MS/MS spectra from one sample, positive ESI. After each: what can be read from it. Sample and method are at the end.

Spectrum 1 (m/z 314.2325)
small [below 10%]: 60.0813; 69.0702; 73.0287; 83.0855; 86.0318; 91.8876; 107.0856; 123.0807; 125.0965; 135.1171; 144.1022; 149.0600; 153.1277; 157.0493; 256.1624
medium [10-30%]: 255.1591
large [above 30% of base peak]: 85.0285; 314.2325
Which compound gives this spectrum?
Lipid: CAR 10:1 (C17H31NO4, [M+H]+). The chain is known only by its carbons and double bonds. It comes off at 3.7 min.
Peaks: 60.0813 C3H10N+; 69.0702 C5H9+; 85.0285 C4H5O2+; 107.0856 C8H11+; 149.0600 C9H9O2+; 153.1277 C10H17O+; 157.0493 C7H9O4+; 255.1591 C14H23O4+ (loss of C3H9N); 314.2325 precursor

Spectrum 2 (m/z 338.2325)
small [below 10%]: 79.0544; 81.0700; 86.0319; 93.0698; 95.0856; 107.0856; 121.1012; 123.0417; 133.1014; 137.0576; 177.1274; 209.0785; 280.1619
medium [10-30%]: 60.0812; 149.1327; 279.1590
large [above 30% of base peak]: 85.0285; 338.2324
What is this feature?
acylcarnitine; CAR 12:3; C19H31NO4; [M+H]+. It comes off at 3.7 min.
Peaks: 60.0812 C3H10N+; 79.0544 C6H7+; 85.0285 C4H5O2+; 93.0698 C7H9+; 107.0856 C8H11+; 149.1327 C11H17+; 279.1590 C16H23O4+ (loss of C3H9N); 338.2324 precursor

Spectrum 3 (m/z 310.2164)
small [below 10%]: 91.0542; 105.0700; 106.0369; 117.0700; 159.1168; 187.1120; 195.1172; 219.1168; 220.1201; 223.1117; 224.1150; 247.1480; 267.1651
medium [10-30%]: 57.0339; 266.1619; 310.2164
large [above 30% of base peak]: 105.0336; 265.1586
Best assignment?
Ion formula C21H28NO+; adduct and structure open. It comes off at 3.8 min.
Peaks: 57.0339 C3H5O+; 91.0542 C7H7+; 105.0336 C7H5O+; 105.0700 C8H9+; 159.1168 C12H15+; 195.1172 C15H15+; 223.1117 C16H15O+ (loss of C5H13N); 247.1480 C19H19+ (loss of C2H9NO); 265.1586 C19H21O+ (loss of C2H7N); 310.2164 precursor

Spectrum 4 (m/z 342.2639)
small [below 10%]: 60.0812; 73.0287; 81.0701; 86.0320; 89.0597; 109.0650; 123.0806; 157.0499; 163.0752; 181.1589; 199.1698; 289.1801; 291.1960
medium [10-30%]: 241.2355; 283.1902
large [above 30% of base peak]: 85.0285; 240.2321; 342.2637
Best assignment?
Lipid: CAR 12:1 (C19H35NO4, [M+H]+). Double-bond position and branching are not determined. It comes off at 4.2 min.
Peaks: 60.0812 C3H10N+; 73.0287 C3H5O2+; 81.0701 C6H9+; 85.0285 C4H5O2+; 109.0650 C7H9O+; 123.0806 C8H11O+; 157.0499 C7H9O4+; 163.0752 C10H11O2+; 181.1589 C12H21O+; 199.1698 C12H23O2+; 240.2321 C15H30NO+; 283.1902 C16H27O4+ (loss of C3H9N); 342.2637 precursor

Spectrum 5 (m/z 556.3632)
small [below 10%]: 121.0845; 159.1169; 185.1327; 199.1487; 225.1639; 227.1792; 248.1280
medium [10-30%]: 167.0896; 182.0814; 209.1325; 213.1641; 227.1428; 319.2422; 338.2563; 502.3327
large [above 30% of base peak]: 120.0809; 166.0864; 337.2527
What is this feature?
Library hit: Phe-CA; C33H49NO6; [M+H]+; CC(CCC(=O)NC(Cc1ccccc1)C(=O)O)C1CCC2C3C(O)CC4CC(O)CCC4(C)C3CC(O)C12C. Alternative with the same formula: Phe-gMCA (CC(CCC(=O)NC(Cc1ccccc1)C(=O)O)C1CCC2C3C(O)C(O)C4CC(O)CCC4(C)C3CCC12C). It comes off at 4.6 min.
Peaks: 120.0809 C8H10N+; 159.1169 C12H15+; 166.0864 C9H12NO2+; 185.1327 C14H17+; 199.1487 C15H19+; 209.1325 C16H17+; 213.1641 C16H21+; 225.1639 C17H21+; 227.1428 C16H19O+; 227.1792 C17H23+; 248.1280 C14H18NO3+; 319.2422 C24H31+; 337.2527 C24H33O+; 502.3327 C33H44NO3+ (loss of 3 H2O)

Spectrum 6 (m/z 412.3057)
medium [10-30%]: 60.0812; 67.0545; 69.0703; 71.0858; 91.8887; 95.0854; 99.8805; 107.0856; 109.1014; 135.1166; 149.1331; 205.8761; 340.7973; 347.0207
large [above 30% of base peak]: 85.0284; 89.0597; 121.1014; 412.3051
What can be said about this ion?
Fragments are those of a acylcarnitine. Mass fits CAR 16:2;O, C23H41NO5, as [M+H]+. The places of the oxygens and of any double bond are not determined. It comes off at 4.6 min.
Peaks: 60.0812 C3H10N+; 67.0545 C5H7+; 69.0703 C5H9+; 71.0858 C5H11+; 85.0284 C4H5O2+; 95.0854 C7H11+; 107.0856 C8H11+; 109.1014 C8H13+; 121.1014 C9H13+; 135.1166 C10H15+; 149.1331 C11H17+; 412.3051 precursor
